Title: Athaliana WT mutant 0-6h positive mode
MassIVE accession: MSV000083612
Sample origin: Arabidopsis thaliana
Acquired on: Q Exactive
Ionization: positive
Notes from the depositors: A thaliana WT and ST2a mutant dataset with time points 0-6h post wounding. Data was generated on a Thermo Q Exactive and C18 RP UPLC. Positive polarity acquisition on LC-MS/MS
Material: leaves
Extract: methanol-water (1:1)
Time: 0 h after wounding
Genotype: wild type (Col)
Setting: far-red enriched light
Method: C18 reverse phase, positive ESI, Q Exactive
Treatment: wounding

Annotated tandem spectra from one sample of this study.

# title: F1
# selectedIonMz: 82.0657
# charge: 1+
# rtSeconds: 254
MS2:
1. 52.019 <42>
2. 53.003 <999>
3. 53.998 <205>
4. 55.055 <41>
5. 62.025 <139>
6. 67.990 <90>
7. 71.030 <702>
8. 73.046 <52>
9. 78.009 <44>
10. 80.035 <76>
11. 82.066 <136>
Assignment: No annotation.

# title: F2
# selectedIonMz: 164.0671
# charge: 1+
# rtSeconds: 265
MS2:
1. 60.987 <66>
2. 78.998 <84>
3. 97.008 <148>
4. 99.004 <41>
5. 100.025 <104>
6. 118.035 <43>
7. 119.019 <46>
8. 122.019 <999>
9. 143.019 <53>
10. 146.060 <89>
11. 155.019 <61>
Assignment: Unassigned.

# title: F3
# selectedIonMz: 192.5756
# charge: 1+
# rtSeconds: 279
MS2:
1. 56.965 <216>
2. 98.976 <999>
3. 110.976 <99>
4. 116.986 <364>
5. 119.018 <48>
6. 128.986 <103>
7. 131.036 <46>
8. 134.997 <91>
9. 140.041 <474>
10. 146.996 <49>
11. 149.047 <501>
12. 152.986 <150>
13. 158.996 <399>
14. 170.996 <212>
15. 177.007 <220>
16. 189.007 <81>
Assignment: Not annotated.

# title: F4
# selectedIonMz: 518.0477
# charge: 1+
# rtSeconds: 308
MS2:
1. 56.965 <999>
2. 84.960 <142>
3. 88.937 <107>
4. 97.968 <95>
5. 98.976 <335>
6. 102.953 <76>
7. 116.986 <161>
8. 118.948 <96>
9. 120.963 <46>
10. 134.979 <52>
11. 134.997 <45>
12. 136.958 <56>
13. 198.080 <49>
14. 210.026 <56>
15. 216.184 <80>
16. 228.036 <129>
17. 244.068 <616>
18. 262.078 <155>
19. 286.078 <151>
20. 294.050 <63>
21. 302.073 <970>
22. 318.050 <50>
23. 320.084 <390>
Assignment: No annotation.

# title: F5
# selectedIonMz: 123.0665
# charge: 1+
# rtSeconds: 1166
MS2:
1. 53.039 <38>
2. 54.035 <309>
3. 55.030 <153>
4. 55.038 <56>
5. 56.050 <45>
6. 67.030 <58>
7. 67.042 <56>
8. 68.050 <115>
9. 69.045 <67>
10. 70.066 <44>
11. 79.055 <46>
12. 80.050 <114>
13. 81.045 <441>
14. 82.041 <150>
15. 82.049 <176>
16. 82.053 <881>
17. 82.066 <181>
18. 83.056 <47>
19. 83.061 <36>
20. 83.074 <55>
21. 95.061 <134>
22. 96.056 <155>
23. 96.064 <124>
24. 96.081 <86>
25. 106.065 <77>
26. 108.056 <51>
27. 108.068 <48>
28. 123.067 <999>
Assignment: Unknown.

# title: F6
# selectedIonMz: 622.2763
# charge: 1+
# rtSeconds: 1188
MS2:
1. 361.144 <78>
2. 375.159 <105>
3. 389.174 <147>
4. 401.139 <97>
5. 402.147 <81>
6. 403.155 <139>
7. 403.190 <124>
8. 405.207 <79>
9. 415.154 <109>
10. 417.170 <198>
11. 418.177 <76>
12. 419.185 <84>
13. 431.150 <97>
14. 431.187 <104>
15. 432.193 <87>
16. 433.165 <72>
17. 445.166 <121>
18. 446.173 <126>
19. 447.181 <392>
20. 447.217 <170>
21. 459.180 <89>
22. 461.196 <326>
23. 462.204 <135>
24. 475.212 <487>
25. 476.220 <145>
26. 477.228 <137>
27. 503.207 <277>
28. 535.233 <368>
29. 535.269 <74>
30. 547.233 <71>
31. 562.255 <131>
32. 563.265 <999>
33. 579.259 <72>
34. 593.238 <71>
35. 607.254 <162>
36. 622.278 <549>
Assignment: Unknown.

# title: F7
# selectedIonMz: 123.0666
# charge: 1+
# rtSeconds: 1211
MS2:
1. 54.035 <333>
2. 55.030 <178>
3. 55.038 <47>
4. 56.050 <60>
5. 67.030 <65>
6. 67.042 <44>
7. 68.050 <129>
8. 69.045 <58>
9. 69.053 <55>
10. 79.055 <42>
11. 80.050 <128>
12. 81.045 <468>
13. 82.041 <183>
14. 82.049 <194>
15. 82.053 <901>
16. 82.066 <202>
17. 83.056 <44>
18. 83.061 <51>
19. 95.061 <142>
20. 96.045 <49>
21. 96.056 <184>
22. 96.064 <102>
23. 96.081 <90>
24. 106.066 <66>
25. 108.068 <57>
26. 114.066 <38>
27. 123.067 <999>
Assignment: Unassigned.

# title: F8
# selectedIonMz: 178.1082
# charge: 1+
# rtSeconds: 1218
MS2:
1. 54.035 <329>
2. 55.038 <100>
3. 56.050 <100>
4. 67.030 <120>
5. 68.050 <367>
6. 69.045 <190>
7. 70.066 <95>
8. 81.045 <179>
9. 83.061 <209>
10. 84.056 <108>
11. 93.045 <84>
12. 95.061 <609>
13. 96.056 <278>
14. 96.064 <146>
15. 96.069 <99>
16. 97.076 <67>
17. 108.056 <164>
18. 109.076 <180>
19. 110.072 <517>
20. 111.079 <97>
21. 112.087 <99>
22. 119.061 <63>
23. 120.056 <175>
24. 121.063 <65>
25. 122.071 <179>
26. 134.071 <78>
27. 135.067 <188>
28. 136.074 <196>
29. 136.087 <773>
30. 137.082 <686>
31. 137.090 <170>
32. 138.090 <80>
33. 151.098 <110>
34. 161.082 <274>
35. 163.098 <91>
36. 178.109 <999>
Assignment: Unassigned.

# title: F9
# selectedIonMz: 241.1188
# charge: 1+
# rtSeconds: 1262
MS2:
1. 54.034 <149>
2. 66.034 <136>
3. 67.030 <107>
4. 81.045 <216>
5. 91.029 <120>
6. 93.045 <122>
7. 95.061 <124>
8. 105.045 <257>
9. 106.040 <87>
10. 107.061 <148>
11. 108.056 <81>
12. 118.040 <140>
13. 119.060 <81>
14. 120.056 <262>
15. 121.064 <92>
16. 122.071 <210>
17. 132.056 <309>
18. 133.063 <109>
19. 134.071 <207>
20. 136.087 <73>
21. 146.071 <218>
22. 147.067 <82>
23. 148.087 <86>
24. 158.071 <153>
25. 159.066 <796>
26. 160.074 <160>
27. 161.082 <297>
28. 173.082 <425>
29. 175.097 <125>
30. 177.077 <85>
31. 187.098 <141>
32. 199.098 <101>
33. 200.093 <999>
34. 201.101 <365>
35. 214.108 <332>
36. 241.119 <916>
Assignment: The ion is C12H13N6+. Another ion of the same compound would help confirm this. Confidence 0.98.
Peak formulas, by exact mass: 54.034 C3H4N+ (loss of C9H9N5); 66.034 C4H4N+ (loss of C8H9N5); 67.030 C3H3N2+ (loss of C9H10N4); 81.045 C4H5N2+ (loss of C8H8N4); 91.029 C5H3N2+ (loss of C7H10N4); 93.045 C5H5N2+ (loss of C7H8N4); 95.061 C5H7N2+ (loss of C7H6N4); 105.045 C6H5N2+ (loss of C6H8N4); 106.040 C5H4N3+ (loss of C7H9N3); 107.061 C6H7N2+ (loss of C6H6N4); 108.056 C5H6N3+ (loss of C7H7N3); 118.040 C6H4N3+ (loss of C6H9N3); 119.060 C7H7N2+ (loss of C5H6N4); 120.056 C6H6N3+ (loss of C6H7N3); 122.071 C6H8N3+ (loss of C6H5N3); 132.056 C7H6N3+ (loss of C5H7N3); 133.063 C7H7N3+•; 134.071 C7H8N3+ (loss of C5H5N3); 136.087 C7H10N3+ (loss of C5H3N3); 146.071 C8H8N3+ (loss of C4H5N3); 147.067 C7H7N4+ (loss of C5H6N2); 148.087 C8H10N3+ (loss of C4H3N3); 158.071 C9H8N3+ (loss of C3H5N3); 159.066 C8H7N4+ (loss of C4H6N2); 160.074 C8H8N4+•; 161.082 C8H9N4+ (loss of C4H4N2); 173.082 C9H9N4+ (loss of C3H4N2); 175.097 C9H11N4+ (loss of C3H2N2); 187.098 C10H11N4+ (loss of C2H2N2); 199.098 C11H11N4+ (loss of CH2N2); 200.093 C10H10N5+ (loss of C2H3N); 201.101 C10H11N5+•; 214.108 C11H12N5+ (loss of HCN); 241.119 C12H13N6+ (precursor)
